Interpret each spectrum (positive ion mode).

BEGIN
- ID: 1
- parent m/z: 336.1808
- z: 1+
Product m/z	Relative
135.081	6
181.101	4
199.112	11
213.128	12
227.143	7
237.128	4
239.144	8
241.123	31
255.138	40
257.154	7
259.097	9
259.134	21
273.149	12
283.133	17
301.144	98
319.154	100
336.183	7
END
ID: Ion C18H26NO5+, likely [M+NH4]+ of C18H22O5; structure open. Confidence 0.99. Retention time: 6.8 min.
Assigned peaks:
- 135.081: C9H11O+
- 181.101: C14H13+ (C4H13NO5 lost)
- 199.112: C14H15O+ (C4H11NO4 lost)
- 213.128: C15H17O+ (C3H9NO4 lost)
- 227.143: C16H19O+ (C2H7NO4 lost)
- 237.128: C17H17O+ (CH9NO4 lost)
- 239.144: C17H19O+ (CH7NO4 lost)
- 241.123: C16H17O2+ (C2H9NO3 lost)
- 255.138: C17H19O2+ (CH7NO3 lost)
- 257.154: C17H21O2+ (CH5NO3 lost)
- 259.097: C15H15O4+ (C3H11NO lost)
- 259.134: C16H19O3+ (C2H7NO2 lost)
- 273.149: C17H21O3+ (CH5NO2 lost)
- 283.133: C18H19O3+ (2 H2O + NH3 lost)
- 301.144: C18H21O4+ (H2O + NH3 lost)
- 319.154: C18H23O5+ (NH3 lost)
- 336.183: C18H26NO5+ precursor

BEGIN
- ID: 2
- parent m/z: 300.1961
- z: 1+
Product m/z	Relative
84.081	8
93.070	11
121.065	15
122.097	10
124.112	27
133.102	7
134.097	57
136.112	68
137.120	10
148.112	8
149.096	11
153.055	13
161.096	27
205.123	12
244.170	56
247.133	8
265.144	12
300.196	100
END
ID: The ion is C19H26NO2+. Confidence 0.93. Retention time: 6.9 min.
Assigned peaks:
- 84.081: C5H10N+
- 93.070: C7H9+
- 121.065: C8H9O+ (C11H17NO lost)
- 122.097: C8H12N+ (C11H14O2 lost)
- 124.112: C8H14N+ (C11H12O2 lost)
- 134.097: C9H12N+ (C10H14O2 lost)
- 136.112: C9H14N+ (C10H12O2 lost)
- 148.112: C10H14N+ (C9H12O2 lost)
- 149.096: C10H13O+ (C9H13NO lost)
- 161.096: C11H13O+ (C8H13NO lost)
- 205.123: C13H17O2+ (C6H9N lost)
- 244.170: C16H22NO+ (C3H4O lost)
- 300.196: C19H26NO2+ precursor

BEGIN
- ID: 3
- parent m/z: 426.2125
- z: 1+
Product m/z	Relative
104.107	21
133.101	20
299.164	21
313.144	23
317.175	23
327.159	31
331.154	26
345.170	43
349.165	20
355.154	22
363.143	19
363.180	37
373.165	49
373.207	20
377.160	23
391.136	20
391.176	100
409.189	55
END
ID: The ion is C21H32NO8+. Confidence 1.00. Retention time: 6.7 min.
Assigned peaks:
- 299.164: C19H23O3+ (C2H9NO5 lost)
- 313.144: C19H21O4+ (C2H11NO4 lost)
- 317.175: C19H25O4+ (C2H7NO4 lost)
- 327.159: C20H23O4+ (CH9NO4 lost)
- 331.154: C19H23O5+ (C2H9NO3 lost)
- 345.170: C20H25O5+ (CH7NO3 lost)
- 349.165: C19H25O6+ (C2H7NO2 lost)
- 355.154: C21H23O5+ (H9NO3 lost)
- 363.180: C20H27O6+ (CH5NO2 lost)
- 373.165: C21H25O6+ (2 H2O + NH3 lost)
- 377.160: C20H25O7+ (CH7NO lost)
- 391.176: C21H27O7+ (H2O + NH3 lost)

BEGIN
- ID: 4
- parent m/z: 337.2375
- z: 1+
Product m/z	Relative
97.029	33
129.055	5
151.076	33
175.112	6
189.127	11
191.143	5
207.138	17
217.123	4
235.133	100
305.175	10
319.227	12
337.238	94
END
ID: The ion is C20H33O4+. Confidence 0.98. Retention time: 7.1 min.
Assigned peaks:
- 97.029: C5H5O2+
- 129.055: C6H9O3+
- 151.076: C9H11O2+ (C11H22O2 lost)
- 175.112: C12H15O+ (C8H18O3 lost)
- 189.127: C13H17O+ (C7H16O3 lost)
- 191.143: C13H19O+ (C7H14O3 lost)
- 207.138: C13H19O2+ (C7H14O2 lost)
- 235.133: C14H19O3+ (C6H14O lost)
- 319.227: C20H31O3+ (H2O lost)
- 337.238: C20H33O4+ precursor

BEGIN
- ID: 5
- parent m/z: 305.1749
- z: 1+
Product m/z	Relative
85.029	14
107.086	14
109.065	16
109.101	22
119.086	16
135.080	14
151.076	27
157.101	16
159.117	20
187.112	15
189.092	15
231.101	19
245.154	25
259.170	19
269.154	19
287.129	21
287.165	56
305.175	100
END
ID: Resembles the [M+H]+ spectrum of parthenolide (C=C1C(=O)OC2C1CCC(C)=CCCC1(C)OC21, m/z 249.1485); the precursor differs by +C3H4O. (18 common, 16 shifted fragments) So [M+H]+ of C18H24O4. The formula is firmer than the structure. Retention time: 6.8 min.
Assigned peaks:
- 107.086: C8H11+ (C10H14O4 lost)
- 109.065: C7H9O+ (C11H16O3 lost)
- 109.101: C8H13+ (C10H12O4 lost)
- 119.086: C9H11+ (C9H14O4 lost)
- 135.080: C9H11O+ (C9H14O3 lost)
- 151.076: C9H11O2+ (C9H14O2 lost)
- 157.101: C12H13+ (C6H12O4 lost)
- 159.117: C12H15+ (C6H10O4 lost)
- 187.112: C13H15O+ (C5H10O3 lost)
- 189.092: C12H13O2+ (C6H12O2 lost)
- 231.101: C14H15O3+ (C4H10O lost)
- 245.154: C16H21O2+ (C2H4O2 lost)
- 259.170: C17H23O2+ (CH2O2 lost)
- 269.154: C18H21O2+ (2 H2O lost)
- 287.165: C18H23O3+ (H2O lost)
- 305.175: C18H25O4+ precursor

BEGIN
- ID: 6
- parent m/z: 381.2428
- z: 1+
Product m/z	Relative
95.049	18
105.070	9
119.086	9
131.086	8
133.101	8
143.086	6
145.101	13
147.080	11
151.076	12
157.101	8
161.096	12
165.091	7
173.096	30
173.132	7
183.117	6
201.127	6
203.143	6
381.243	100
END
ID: The ion is C25H33O3+. Confidence 0.96. Retention time: 7.1 min.
Assigned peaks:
- 95.049: C6H7O+
- 105.070: C8H9+
- 119.086: C9H11+
- 131.086: C10H11+
- 143.086: C11H11+
- 145.101: C11H13+
- 147.080: C10H11O+
- 151.076: C9H11O2+
- 157.101: C12H13+
- 161.096: C11H13O+
- 165.091: C10H13O2+
- 173.096: C12H13O+
- 173.132: C13H17+
- 183.117: C14H15+ (C11H18O3 lost)
- 201.127: C14H17O+ (C11H16O2 lost)
- 203.143: C14H19O+ (C11H14O2 lost)
- 381.243: C25H33O3+ precursor

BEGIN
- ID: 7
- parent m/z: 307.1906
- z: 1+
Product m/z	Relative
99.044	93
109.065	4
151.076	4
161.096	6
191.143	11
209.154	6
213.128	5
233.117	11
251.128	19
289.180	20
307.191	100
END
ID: The ion is C18H27O4+. Confidence 0.99. Retention time: 7.1 min.
Assigned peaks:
- 99.044: C5H7O2+
- 109.065: C7H9O+ (C11H18O3 lost)
- 151.076: C9H11O2+ (C9H16O2 lost)
- 161.096: C11H13O+ (C7H14O3 lost)
- 191.143: C13H19O+ (C5H8O3 lost)
- 209.154: C13H21O2+ (C5H6O2 lost)
- 213.128: C15H17O+ (C3H10O3 lost)
- 233.117: C14H17O3+ (C4H10O lost)
- 251.128: C14H19O4+ (C4H8 lost)
- 289.180: C18H25O3+ (H2O lost)
- 307.191: C18H27O4+ precursor

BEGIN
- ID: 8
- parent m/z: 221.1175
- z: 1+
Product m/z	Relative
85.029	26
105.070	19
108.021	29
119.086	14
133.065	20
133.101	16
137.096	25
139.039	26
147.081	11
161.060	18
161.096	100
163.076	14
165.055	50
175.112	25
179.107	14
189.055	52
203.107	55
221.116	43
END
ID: The ion is C13H17O3+. Confidence 1.00. Retention time: 6.6 min.
Assigned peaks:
- 85.029: C4H5O2+ (C9H12O lost)
- 105.070: C8H9+ (C5H8O3 lost)
- 108.021: C6H4O2+•
- 119.086: C9H11+ (C4H6O3 lost)
- 133.065: C9H9O+ (C4H8O2 lost)
- 137.096: C9H13O+ (C4H4O2 lost)
- 139.039: C7H7O3+ (C6H10 lost)
- 147.081: C10H11O+ (C3H6O2 lost)
- 161.060: C10H9O2+ (C3H8O lost)
- 161.096: C11H13O+ (C2H4O2 lost)
- 163.076: C10H11O2+ (C3H6O lost)
- 165.055: C9H9O3+ (C4H8 lost)
- 175.112: C12H15O+ (CH2O2 lost)
- 179.107: C11H15O2+ (C2H2O lost)
- 203.107: C13H15O2+ (H2O lost)
- 221.116: C13H17O3+ precursor

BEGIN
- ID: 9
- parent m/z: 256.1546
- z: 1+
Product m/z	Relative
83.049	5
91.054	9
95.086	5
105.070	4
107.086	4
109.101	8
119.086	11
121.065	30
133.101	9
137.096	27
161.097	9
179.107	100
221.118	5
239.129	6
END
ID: The ion is C13H22NO4+. Confidence 1.00. Retention time: 7.0 min.
Assigned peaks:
- 83.049: C5H7O+ (C8H15NO3 lost)
- 91.054: C7H7+ (C6H15NO4 lost)
- 95.086: C7H11+ (C6H11NO4 lost)
- 105.070: C8H9+ (C5H13NO4 lost)
- 107.086: C8H11+ (C5H11NO4 lost)
- 109.101: C8H13+ (C5H9NO4 lost)
- 119.086: C9H11+ (C4H11NO4 lost)
- 121.065: C8H9O+ (C5H13NO3 lost)
- 137.096: C9H13O+ (C4H9NO3 lost)
- 161.097: C11H13O+ (C2H9NO3 lost)
- 179.107: C11H15O2+ (C2H7NO2 lost)
- 221.118: C13H17O3+ (H2O + NH3 lost)
- 239.129: C13H19O4+ (NH3 lost)

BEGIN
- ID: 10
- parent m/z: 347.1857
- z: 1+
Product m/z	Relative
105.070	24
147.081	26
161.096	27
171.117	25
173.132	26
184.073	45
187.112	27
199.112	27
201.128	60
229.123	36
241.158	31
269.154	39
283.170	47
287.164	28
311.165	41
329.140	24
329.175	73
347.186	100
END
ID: The ion is best explained as C20H27O5+. Retention time: 6.7 min.
Assigned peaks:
- 105.070: C8H9+
- 147.081: C10H11O+
- 161.096: C11H13O+ (C9H14O4 lost)
- 171.117: C13H15+ (C7H12O5 lost)
- 173.132: C13H17+ (C7H10O5 lost)
- 184.073: C9H12O4+•
- 187.112: C13H15O+ (C7H12O4 lost)
- 199.112: C14H15O+ (C6H12O4 lost)
- 201.128: C14H17O+ (C6H10O4 lost)
- 229.123: C15H17O2+ (C5H10O3 lost)
- 241.158: C17H21O+ (C3H6O4 lost)
- 269.154: C18H21O2+ (C2H6O3 lost)
- 283.170: C19H23O2+ (CH2O2 + H2O lost)
- 287.164: C18H23O3+ (C2H4O2 lost)
- 311.165: C20H23O3+ (2 H2O lost)
- 329.175: C20H25O4+ (H2O lost)
- 347.186: C20H27O5+ precursor

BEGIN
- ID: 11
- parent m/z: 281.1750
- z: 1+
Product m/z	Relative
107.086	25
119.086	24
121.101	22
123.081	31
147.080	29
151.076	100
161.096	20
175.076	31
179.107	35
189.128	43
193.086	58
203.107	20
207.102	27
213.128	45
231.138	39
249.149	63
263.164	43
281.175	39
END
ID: The ion is C16H25O4+. Confidence 1.00. Retention time: 6.9 min.
Assigned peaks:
- 107.086: C8H11+ (C8H14O4 lost)
- 119.086: C9H11+ (C7H14O4 lost)
- 121.101: C9H13+ (C7H12O4 lost)
- 123.081: C8H11O+ (C8H14O3 lost)
- 147.080: C10H11O+ (C6H14O3 lost)
- 151.076: C9H11O2+ (C7H14O2 lost)
- 161.096: C11H13O+ (C5H12O3 lost)
- 179.107: C11H15O2+ (C5H10O2 lost)
- 189.128: C13H17O+ (C3H8O3 lost)
- 193.086: C11H13O3+ (C5H12O lost)
- 203.107: C13H15O2+ (C3H10O2 lost)
- 207.102: C12H15O3+ (C4H10O lost)
- 213.128: C15H17O+ (CH8O3 lost)
- 231.138: C15H19O2+ (CH6O2 lost)
- 249.149: C15H21O3+ (CH4O lost)
- 263.164: C16H23O3+ (H2O lost)
- 281.175: C16H25O4+ precursor

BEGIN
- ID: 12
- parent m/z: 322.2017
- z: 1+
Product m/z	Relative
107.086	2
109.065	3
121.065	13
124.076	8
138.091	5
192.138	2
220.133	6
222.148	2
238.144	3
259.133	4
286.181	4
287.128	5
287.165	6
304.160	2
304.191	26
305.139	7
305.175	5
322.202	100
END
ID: The ion is C18H28NO4+. Confidence 1.00. Retention time: 6.9 min.
Assigned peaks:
- 107.086: C8H11+
- 109.065: C7H9O+
- 121.065: C8H9O+
- 124.076: C7H10NO+ (C11H18O3 lost)
- 138.091: C8H12NO+ (C10H16O3 lost)
- 192.138: C12H18NO+ (C6H10O3 lost)
- 220.133: C13H18NO2+ (C5H10O2 lost)
- 222.148: C13H20NO2+ (C5H8O2 lost)
- 238.144: C13H20NO3+ (C5H8O lost)
- 259.133: C16H19O3+ (C2H9NO lost)
- 286.181: C18H24NO2+ (2 H2O lost)
- 287.165: C18H23O3+ (H2O + NH3 lost)
- 304.191: C18H26NO3+ (H2O lost)
- 305.175: C18H25O4+ (NH3 lost)
- 322.202: C18H28NO4+ precursor

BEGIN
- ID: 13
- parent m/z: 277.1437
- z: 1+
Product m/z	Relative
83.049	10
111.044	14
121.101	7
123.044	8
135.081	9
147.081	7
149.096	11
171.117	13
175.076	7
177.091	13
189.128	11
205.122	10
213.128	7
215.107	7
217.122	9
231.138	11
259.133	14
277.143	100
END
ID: The ion is C16H21O4+. Confidence 1.00. Retention time: 6.9 min.
Assigned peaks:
- 83.049: C5H7O+ (C11H14O3 lost)
- 111.044: C6H7O2+ (C10H14O2 lost)
- 121.101: C9H13+ (C7H8O4 lost)
- 123.044: C7H7O2+ (C9H14O2 lost)
- 135.081: C9H11O+ (C7H10O3 lost)
- 147.081: C10H11O+ (C6H10O3 lost)
- 149.096: C10H13O+ (C6H8O3 lost)
- 171.117: C13H15+ (C3H6O4 lost)
- 175.076: C11H11O2+ (C5H10O2 lost)
- 177.091: C11H13O2+ (C5H8O2 lost)
- 189.128: C13H17O+ (C3H4O3 lost)
- 205.122: C13H17O2+ (C3H4O2 lost)
- 213.128: C15H17O+ (CH2O2 + H2O lost)
- 215.107: C14H15O2+ (C2H6O2 lost)
- 217.122: C14H17O2+ (C2H4O2 lost)
- 231.138: C15H19O2+ (CH2O2 lost)
- 259.133: C16H19O3+ (H2O lost)
- 277.143: C16H21O4+ precursor

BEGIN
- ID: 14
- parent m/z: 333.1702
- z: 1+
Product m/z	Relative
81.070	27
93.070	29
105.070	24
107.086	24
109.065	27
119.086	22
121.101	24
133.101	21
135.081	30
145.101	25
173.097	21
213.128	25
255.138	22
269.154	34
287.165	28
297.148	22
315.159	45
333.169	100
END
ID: The ion is C19H25O5+. Confidence 1.00. Retention time: 6.8 min.
Assigned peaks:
- 81.070: C6H9+
- 93.070: C7H9+
- 105.070: C8H9+
- 107.086: C8H11+
- 109.065: C7H9O+
- 119.086: C9H11+
- 121.101: C9H13+
- 135.081: C9H11O+ (C10H14O4 lost)
- 145.101: C11H13+ (C8H12O5 lost)
- 173.097: C12H13O+ (C7H12O4 lost)
- 213.128: C15H17O+ (C4H8O4 lost)
- 255.138: C17H19O2+ (C2H6O3 lost)
- 269.154: C18H21O2+ (CH2O2 + H2O lost)
- 287.165: C18H23O3+ (CH2O2 lost)
- 297.148: C19H21O3+ (2 H2O lost)
- 315.159: C19H23O4+ (H2O lost)
- 333.169: C19H25O5+ precursor

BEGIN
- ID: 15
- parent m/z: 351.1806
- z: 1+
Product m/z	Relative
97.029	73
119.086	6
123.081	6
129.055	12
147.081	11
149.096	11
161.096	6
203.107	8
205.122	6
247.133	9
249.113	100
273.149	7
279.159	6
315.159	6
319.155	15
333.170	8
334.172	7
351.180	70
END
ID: The ion is C19H27O6+. Confidence 1.00. Retention time: 6.9 min.
Assigned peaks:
- 97.029: C5H5O2+
- 119.086: C9H11+
- 123.081: C8H11O+
- 129.055: C6H9O3+
- 147.081: C10H11O+
- 149.096: C10H13O+
- 161.096: C11H13O+ (C8H14O5 lost)
- 203.107: C13H15O2+ (C6H12O4 lost)
- 205.122: C13H17O2+ (C6H10O4 lost)
- 247.133: C15H19O3+ (C4H8O3 lost)
- 249.113: C14H17O4+ (C5H10O2 lost)
- 273.149: C17H21O3+ (C2H6O3 lost)
- 279.159: C16H23O4+ (C3H4O2 lost)
- 315.159: C19H23O4+ (2 H2O lost)
- 319.155: C18H23O5+ (CH4O lost)
- 333.170: C19H25O5+ (H2O lost)
- 351.180: C19H27O6+ precursor

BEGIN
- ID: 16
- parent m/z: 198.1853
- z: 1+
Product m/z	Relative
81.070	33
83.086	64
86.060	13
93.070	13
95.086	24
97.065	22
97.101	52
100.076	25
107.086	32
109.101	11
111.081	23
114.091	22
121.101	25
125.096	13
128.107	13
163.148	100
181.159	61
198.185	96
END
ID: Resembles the [M+H-H2O]+ spectrum of 3-hydroxylauric acid (CCCCCCCCCC(O)CC(=O)O, m/z 199.1693); the precursor differs by +HN -O. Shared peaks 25, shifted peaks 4. Ion formula C12H24NO+. Reads as O replaced by NH (such as acid to amide). Retention time: 6.6 min.
Assigned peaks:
- 81.070: C6H9+ (C6H15NO lost)
- 83.086: C6H11+ (C6H13NO lost)
- 86.060: C4H8NO+ (C8H16 lost)
- 93.070: C7H9+ (C5H15NO lost)
- 95.086: C7H11+ (C5H13NO lost)
- 97.065: C6H9O+ (C6H15N lost)
- 97.101: C7H13+ (C5H11NO lost)
- 100.076: C5H10NO+ (C7H14 lost)
- 107.086: C8H11+ (C4H13NO lost)
- 109.101: C8H13+ (C4H11NO lost)
- 111.081: C7H11O+ (C5H13N lost)
- 114.091: C6H12NO+ (C6H12 lost)
- 121.101: C9H13+ (C3H11NO lost)
- 125.096: C8H13O+ (C4H11N lost)
- 128.107: C7H14NO+ (C5H10 lost)
- 163.148: C12H19+ (H2O + NH3 lost)
- 181.159: C12H21O+ (NH3 lost)
- 198.185: C12H24NO+ precursor

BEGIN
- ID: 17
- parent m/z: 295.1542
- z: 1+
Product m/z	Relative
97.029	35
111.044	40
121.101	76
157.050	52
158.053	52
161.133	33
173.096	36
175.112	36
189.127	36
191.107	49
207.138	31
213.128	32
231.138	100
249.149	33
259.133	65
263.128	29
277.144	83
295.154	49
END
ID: Ion C16H23O5+, likely [M+H]+ of C16H22O5; structure open. Confidence 0.94. Retention time: 6.8 min.
Assigned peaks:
- 97.029: C5H5O2+ (C11H18O3 lost)
- 111.044: C6H7O2+ (C10H16O3 lost)
- 121.101: C9H13+ (C7H10O5 lost)
- 157.050: C7H9O4+ (C9H14O lost)
- 161.133: C12H17+ (C4H6O5 lost)
- 173.096: C12H13O+ (C4H10O4 lost)
- 175.112: C12H15O+ (C4H8O4 lost)
- 189.127: C13H17O+ (C3H6O4 lost)
- 191.107: C12H15O2+ (C4H8O3 lost)
- 207.138: C13H19O2+ (C3H4O3 lost)
- 213.128: C15H17O+ (CH6O4 lost)
- 231.138: C15H19O2+ (CH2O2 + H2O lost)
- 249.149: C15H21O3+ (CH2O2 lost)
- 259.133: C16H19O3+ (2 H2O lost)
- 263.128: C15H19O4+ (CH4O lost)
- 277.144: C16H21O4+ (H2O lost)
- 295.154: C16H23O5+ precursor

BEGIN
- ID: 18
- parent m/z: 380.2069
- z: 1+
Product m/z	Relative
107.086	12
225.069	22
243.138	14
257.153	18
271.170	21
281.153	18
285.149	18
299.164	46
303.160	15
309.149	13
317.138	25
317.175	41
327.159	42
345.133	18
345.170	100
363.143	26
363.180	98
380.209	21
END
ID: Ion C20H30NO6+, likely [M+NH4]+ of C20H26O6; structure open. Confidence 0.97. Retention time: 6.8 min.
Assigned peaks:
- 107.086: C8H11+
- 243.138: C16H19O2+ (C4H11NO4 lost)
- 257.153: C17H21O2+ (C3H9NO4 lost)
- 271.170: C18H23O2+ (C2H7NO4 lost)
- 281.153: C19H21O2+ (CH9NO4 lost)
- 285.149: C18H21O3+ (C2H9NO3 lost)
- 299.164: C19H23O3+ (CH7NO3 lost)
- 303.160: C18H23O4+ (C2H7NO2 lost)
- 309.149: C20H21O3+ (H9NO3 lost)
- 317.138: C18H21O5+ (C2H9NO lost)
- 317.175: C19H25O4+ (CH5NO2 lost)
- 327.159: C20H23O4+ (2 H2O + NH3 lost)
- 345.170: C20H25O5+ (H2O + NH3 lost)
- 363.180: C20H27O6+ (NH3 lost)
- 380.209: C20H30NO6+ precursor

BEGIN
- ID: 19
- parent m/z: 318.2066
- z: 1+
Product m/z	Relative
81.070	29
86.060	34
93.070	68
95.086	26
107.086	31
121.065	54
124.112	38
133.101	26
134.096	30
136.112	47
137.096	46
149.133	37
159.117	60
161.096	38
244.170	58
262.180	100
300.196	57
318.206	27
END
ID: The ion is C19H28NO3+. Confidence 0.99. Retention time: 7.1 min.
Assigned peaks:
- 81.070: C6H9+
- 86.060: C4H8NO+
- 93.070: C7H9+
- 95.086: C7H11+
- 107.086: C8H11+
- 121.065: C8H9O+ (C11H19NO2 lost)
- 124.112: C8H14N+ (C11H14O3 lost)
- 134.096: C9H12N+ (C10H16O3 lost)
- 136.112: C9H14N+ (C10H14O3 lost)
- 137.096: C9H13O+ (C10H15NO2 lost)
- 149.133: C11H17+ (C8H11NO3 lost)
- 159.117: C12H15+ (C7H13NO3 lost)
- 161.096: C11H13O+ (C8H15NO2 lost)
- 244.170: C16H22NO+ (C3H6O2 lost)
- 262.180: C16H24NO2+ (C3H4O lost)
- 300.196: C19H26NO2+ (H2O lost)
- 318.206: C19H28NO3+ precursor

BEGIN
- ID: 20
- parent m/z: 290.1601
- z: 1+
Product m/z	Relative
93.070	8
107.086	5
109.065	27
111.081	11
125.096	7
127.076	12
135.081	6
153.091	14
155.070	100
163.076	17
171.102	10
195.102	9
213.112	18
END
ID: The ion is C13H24NO6+. Confidence 1.00. Retention time: 7.1 min.
Assigned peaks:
- 93.070: C7H9+ (C6H15NO6 lost)
- 107.086: C8H11+ (C5H13NO6 lost)
- 109.065: C7H9O+ (C6H15NO5 lost)
- 111.081: C7H11O+ (C6H13NO5 lost)
- 125.096: C8H13O+ (C5H11NO5 lost)
- 127.076: C7H11O2+ (C6H13NO4 lost)
- 135.081: C9H11O+ (C4H13NO5 lost)
- 153.091: C9H13O2+ (C4H11NO4 lost)
- 155.070: C8H11O3+ (C5H13NO3 lost)
- 163.076: C10H11O2+ (C3H13NO4 lost)
- 171.102: C9H15O3+ (C4H9NO3 lost)
- 195.102: C11H15O3+ (C2H9NO3 lost)
- 213.112: C11H17O4+ (C2H7NO2 lost)

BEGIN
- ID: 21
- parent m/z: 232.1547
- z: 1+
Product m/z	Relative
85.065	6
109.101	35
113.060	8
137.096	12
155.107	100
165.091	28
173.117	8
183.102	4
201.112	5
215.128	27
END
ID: The ion is C11H22NO4+. Confidence 1.00. Retention time: 6.9 min.
Assigned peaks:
- 85.065: C5H9O+ (C6H13NO3 lost)
- 109.101: C8H13+ (C3H9NO4 lost)
- 113.060: C6H9O2+ (C5H13NO2 lost)
- 137.096: C9H13O+ (C2H9NO3 lost)
- 155.107: C9H15O2+ (C2H7NO2 lost)
- 165.091: C10H13O2+ (CH9NO2 lost)
- 173.117: C9H17O3+ (C2H5NO lost)
- 183.102: C10H15O3+ (CH7NO lost)
- 201.112: C10H17O4+ (CH5N lost)
- 215.128: C11H19O4+ (NH3 lost)

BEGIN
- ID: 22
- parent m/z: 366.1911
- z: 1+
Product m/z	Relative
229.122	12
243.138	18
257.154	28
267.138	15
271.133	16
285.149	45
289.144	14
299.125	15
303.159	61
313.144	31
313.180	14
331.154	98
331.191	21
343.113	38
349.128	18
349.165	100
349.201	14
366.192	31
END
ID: Ion C19H28NO6+, likely [M+NH4]+ of C19H24O6; structure open. Confidence 0.96. Retention time: 6.6 min.
Assigned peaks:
- 229.122: C15H17O2+ (C4H11NO4 lost)
- 243.138: C16H19O2+ (C3H9NO4 lost)
- 257.154: C17H21O2+ (C2H7NO4 lost)
- 267.138: C18H19O2+ (CH9NO4 lost)
- 271.133: C17H19O3+ (C2H9NO3 lost)
- 285.149: C18H21O3+ (CH7NO3 lost)
- 289.144: C17H21O4+ (C2H7NO2 lost)
- 303.159: C18H23O4+ (CH5NO2 lost)
- 313.144: C19H21O4+ (2 H2O + NH3 lost)
- 331.154: C19H23O5+ (H2O + NH3 lost)
- 349.165: C19H25O6+ (NH3 lost)
- 366.192: C19H28NO6+ precursor

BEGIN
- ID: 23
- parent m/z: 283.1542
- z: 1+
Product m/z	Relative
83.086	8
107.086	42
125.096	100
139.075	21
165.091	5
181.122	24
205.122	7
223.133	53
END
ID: The ion is C15H23O5+. Confidence 1.00. Retention time: 6.6 min.
Assigned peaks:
- 83.086: C6H11+
- 107.086: C8H11+ (C7H12O5 lost)
- 125.096: C8H13O+ (C7H10O4 lost)
- 139.075: C8H11O2+ (C7H12O3 lost)
- 165.091: C10H13O2+ (C5H10O3 lost)
- 181.122: C11H17O2+ (C4H6O3 lost)
- 205.122: C13H17O2+ (C2H6O3 lost)
- 223.133: C13H19O3+ (C2H4O2 lost)

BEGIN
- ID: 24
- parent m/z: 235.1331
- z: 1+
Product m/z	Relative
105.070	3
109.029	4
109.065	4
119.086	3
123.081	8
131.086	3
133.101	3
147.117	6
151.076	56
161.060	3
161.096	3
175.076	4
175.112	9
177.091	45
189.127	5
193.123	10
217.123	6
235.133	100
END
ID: The ion is C14H19O3+. Confidence 1.00. Retention time: 7.1 min.
Assigned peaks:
- 105.070: C8H9+ (C6H10O3 lost)
- 109.029: C6H5O2+ (C8H14O lost)
- 109.065: C7H9O+ (C7H10O2 lost)
- 119.086: C9H11+ (C5H8O3 lost)
- 123.081: C8H11O+ (C6H8O2 lost)
- 131.086: C10H11+ (C4H8O3 lost)
- 147.117: C11H15+ (C3H4O3 lost)
- 151.076: C9H11O2+ (C5H8O lost)
- 161.060: C10H9O2+ (C4H10O lost)
- 161.096: C11H13O+ (C3H6O2 lost)
- 175.076: C11H11O2+ (C3H8O lost)
- 175.112: C12H15O+ (C2H4O2 lost)
- 177.091: C11H13O2+ (C3H6O lost)
- 189.127: C13H17O+ (CH2O2 lost)
- 193.123: C12H17O2+ (C2H2O lost)
- 217.123: C14H17O2+ (H2O lost)
- 235.133: C14H19O3+ precursor

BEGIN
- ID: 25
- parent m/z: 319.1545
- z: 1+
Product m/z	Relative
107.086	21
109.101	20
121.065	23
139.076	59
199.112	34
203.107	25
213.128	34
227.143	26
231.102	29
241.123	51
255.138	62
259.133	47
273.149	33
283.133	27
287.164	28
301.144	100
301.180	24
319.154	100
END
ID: The ion is C18H23O5+. Confidence 1.00. Retention time: 6.9 min.
Assigned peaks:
- 107.086: C8H11+
- 109.101: C8H13+
- 121.065: C8H9O+ (C10H14O4 lost)
- 139.076: C8H11O2+ (C10H12O3 lost)
- 199.112: C14H15O+ (C4H8O4 lost)
- 203.107: C13H15O2+ (C5H8O3 lost)
- 213.128: C15H17O+ (C3H6O4 lost)
- 227.143: C16H19O+ (C2H4O4 lost)
- 231.102: C14H15O3+ (C4H8O2 lost)
- 241.123: C16H17O2+ (C2H6O3 lost)
- 255.138: C17H19O2+ (CH2O2 + H2O lost)
- 259.133: C16H19O3+ (C2H4O2 lost)
- 273.149: C17H21O3+ (CH2O2 lost)
- 283.133: C18H19O3+ (2 H2O lost)
- 301.144: C18H21O4+ (H2O lost)
- 319.154: C18H23O5+ precursor

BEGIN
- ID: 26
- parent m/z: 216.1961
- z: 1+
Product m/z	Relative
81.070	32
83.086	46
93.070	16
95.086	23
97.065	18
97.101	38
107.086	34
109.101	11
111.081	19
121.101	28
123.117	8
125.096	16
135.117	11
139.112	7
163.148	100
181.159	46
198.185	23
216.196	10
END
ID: The ion is C12H26NO2+. Confidence 1.00. Retention time: 6.6 min.
Assigned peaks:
- 81.070: C6H9+ (C6H17NO2 lost)
- 83.086: C6H11+ (C6H15NO2 lost)
- 93.070: C7H9+ (C5H17NO2 lost)
- 95.086: C7H11+ (C5H15NO2 lost)
- 97.065: C6H9O+ (C6H17NO lost)
- 97.101: C7H13+ (C5H13NO2 lost)
- 107.086: C8H11+ (C4H15NO2 lost)
- 109.101: C8H13+ (C4H13NO2 lost)
- 111.081: C7H11O+ (C5H15NO lost)
- 121.101: C9H13+ (C3H13NO2 lost)
- 123.117: C9H15+ (C3H11NO2 lost)
- 135.117: C10H15+ (C2H11NO2 lost)
- 139.112: C9H15O+ (C3H11NO lost)
- 163.148: C12H19+ (2 H2O + NH3 lost)
- 181.159: C12H21O+ (H2O + NH3 lost)
- 198.185: C12H24NO+ (H2O lost)
- 216.196: C12H26NO2+ precursor

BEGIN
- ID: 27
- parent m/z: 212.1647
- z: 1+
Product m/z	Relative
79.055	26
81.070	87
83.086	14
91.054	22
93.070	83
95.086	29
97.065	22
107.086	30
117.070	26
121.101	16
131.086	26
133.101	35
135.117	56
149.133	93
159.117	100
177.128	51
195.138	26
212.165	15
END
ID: The ion is C12H22NO2+. Confidence 1.00. Retention time: 6.7 min.
Assigned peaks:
- 79.055: C6H7+ (C6H15NO2 lost)
- 81.070: C6H9+ (C6H13NO2 lost)
- 83.086: C6H11+ (C6H11NO2 lost)
- 91.054: C7H7+ (C5H15NO2 lost)
- 93.070: C7H9+ (C5H13NO2 lost)
- 95.086: C7H11+ (C5H11NO2 lost)
- 97.065: C6H9O+ (C6H13NO lost)
- 107.086: C8H11+ (C4H11NO2 lost)
- 117.070: C9H9+ (C3H13NO2 lost)
- 121.101: C9H13+ (C3H9NO2 lost)
- 131.086: C10H11+ (C2H11NO2 lost)
- 135.117: C10H15+ (C2H7NO2 lost)
- 149.133: C11H17+ (CH5NO2 lost)
- 159.117: C12H15+ (2 H2O + NH3 lost)
- 177.128: C12H17O+ (H2O + NH3 lost)
- 195.138: C12H19O2+ (NH3 lost)
- 212.165: C12H22NO2+ precursor

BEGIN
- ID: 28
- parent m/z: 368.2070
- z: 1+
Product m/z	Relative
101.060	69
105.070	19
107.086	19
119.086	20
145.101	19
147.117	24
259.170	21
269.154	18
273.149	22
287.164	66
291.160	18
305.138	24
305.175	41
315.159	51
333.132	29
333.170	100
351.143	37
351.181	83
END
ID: Ion C19H30NO6+, likely [M+NH4]+ of C19H26O6; structure open. Confidence 0.97. Retention time: 6.9 min.
Assigned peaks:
- 101.060: C5H9O2+
- 105.070: C8H9+
- 107.086: C8H11+
- 119.086: C9H11+
- 145.101: C11H13+
- 147.117: C11H15+
- 259.170: C17H23O2+ (C2H7NO4 lost)
- 269.154: C18H21O2+ (CH9NO4 lost)
- 273.149: C17H21O3+ (C2H9NO3 lost)
- 287.164: C18H23O3+ (CH7NO3 lost)
- 291.160: C17H23O4+ (C2H7NO2 lost)
- 305.138: C17H21O5+ (C2H9NO lost)
- 305.175: C18H25O4+ (CH5NO2 lost)
- 315.159: C19H23O4+ (2 H2O + NH3 lost)
- 333.170: C19H25O5+ (H2O + NH3 lost)
- 351.181: C19H27O6+ (NH3 lost)

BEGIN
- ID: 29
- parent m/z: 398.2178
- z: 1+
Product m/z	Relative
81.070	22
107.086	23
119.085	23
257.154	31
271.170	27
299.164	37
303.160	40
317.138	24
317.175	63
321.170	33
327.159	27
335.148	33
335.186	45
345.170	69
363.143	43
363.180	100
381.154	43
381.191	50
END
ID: Ion C20H32NO7+, likely [M+NH4]+ of C20H28O7; structure open. Confidence 0.97. Retention time: 6.9 min.
Assigned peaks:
- 81.070: C6H9+
- 107.086: C8H11+
- 119.085: C9H11+
- 257.154: C17H21O2+ (C3H11NO5 lost)
- 271.170: C18H23O2+ (C2H9NO5 lost)
- 299.164: C19H23O3+ (CH9NO4 lost)
- 303.160: C18H23O4+ (C2H9NO3 lost)
- 317.138: C18H21O5+ (C2H11NO2 lost)
- 317.175: C19H25O4+ (CH7NO3 lost)
- 321.170: C18H25O5+ (C2H7NO2 lost)
- 327.159: C20H23O4+ (H9NO3 lost)
- 335.186: C19H27O5+ (CH5NO2 lost)
- 345.170: C20H25O5+ (2 H2O + NH3 lost)
- 363.180: C20H27O6+ (H2O + NH3 lost)
- 381.191: C20H29O7+ (NH3 lost)

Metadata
Source given for the study: Ocean Environmental Samples
Mass spectrometer: Q Exactive
Study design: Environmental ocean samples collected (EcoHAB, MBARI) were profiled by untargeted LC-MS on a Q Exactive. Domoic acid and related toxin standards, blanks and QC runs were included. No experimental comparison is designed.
Method: Q Exactive
Title: 220420 EcoHABMBARI0421 EnvMetabOrbi
